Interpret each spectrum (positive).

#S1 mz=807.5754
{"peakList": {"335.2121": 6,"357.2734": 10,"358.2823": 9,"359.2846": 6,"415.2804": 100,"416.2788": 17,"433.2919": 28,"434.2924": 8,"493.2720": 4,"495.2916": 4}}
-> Composition C48H80NaO8+; not identified further. Likely class: Steroids and steroid derivatives. Confidence 0.97. Observed at 372 s.

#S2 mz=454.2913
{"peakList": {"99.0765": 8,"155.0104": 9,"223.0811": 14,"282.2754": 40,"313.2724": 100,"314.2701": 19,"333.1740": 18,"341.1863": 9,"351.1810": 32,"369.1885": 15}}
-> lysophosphatidylethanolamine; LPE 16:0; C21H44NO7P; [M+H]+. Observed at 399 s.

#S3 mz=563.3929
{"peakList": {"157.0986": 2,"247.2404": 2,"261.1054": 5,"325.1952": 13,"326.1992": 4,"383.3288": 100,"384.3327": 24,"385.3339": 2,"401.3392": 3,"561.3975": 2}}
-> Likely formula C33H54O7 ([M+H]+, ion C33H55O7+). Likely class: Steroids and steroid derivatives. Confidence 0.94. Observed at 463 s.

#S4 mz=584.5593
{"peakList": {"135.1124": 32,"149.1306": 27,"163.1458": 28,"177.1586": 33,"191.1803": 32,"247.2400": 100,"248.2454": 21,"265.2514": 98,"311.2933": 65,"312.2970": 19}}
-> Likely formula C36H70O4 ([M+NH4]+, ion C36H74NO4+). Likely class: Fatty Acyls. Confidence 0.94. Observed at 543 s.

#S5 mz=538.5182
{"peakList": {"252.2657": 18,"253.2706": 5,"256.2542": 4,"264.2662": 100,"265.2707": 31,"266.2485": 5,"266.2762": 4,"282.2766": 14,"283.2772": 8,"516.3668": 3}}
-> Head-group and chain ions give ceramide: Cer 18:1;O2/16:0, C34H67NO3, [M+H]+. Observed at 744 s.

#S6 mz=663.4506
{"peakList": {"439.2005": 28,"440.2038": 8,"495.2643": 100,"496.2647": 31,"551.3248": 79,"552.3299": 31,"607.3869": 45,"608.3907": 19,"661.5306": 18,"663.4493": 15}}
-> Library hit: Tris(2,4-di-tert-butylphenyl)phosphate; C42H63O4P; [M+H]+; c1(C(C)(C)C)ccc(OP(=O)(Oc2ccc(C(C)(C)C)cc2C(C)(C)C)Oc2ccc(C(C)(C)C)cc2C(C)(C)C)c(C(C)(C)C)c1. Belongs to Organic acids and derivatives > Organic phosphoric acids and derivatives. Observed at 755 s.

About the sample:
Organism: Homo sapiens
Mass spectrometer: maXis
Study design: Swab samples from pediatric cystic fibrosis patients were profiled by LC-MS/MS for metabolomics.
Method: maXis LC-MS/MS
Clinical group: pediatric cystic fibrosis
Title: Pediatric CF samples
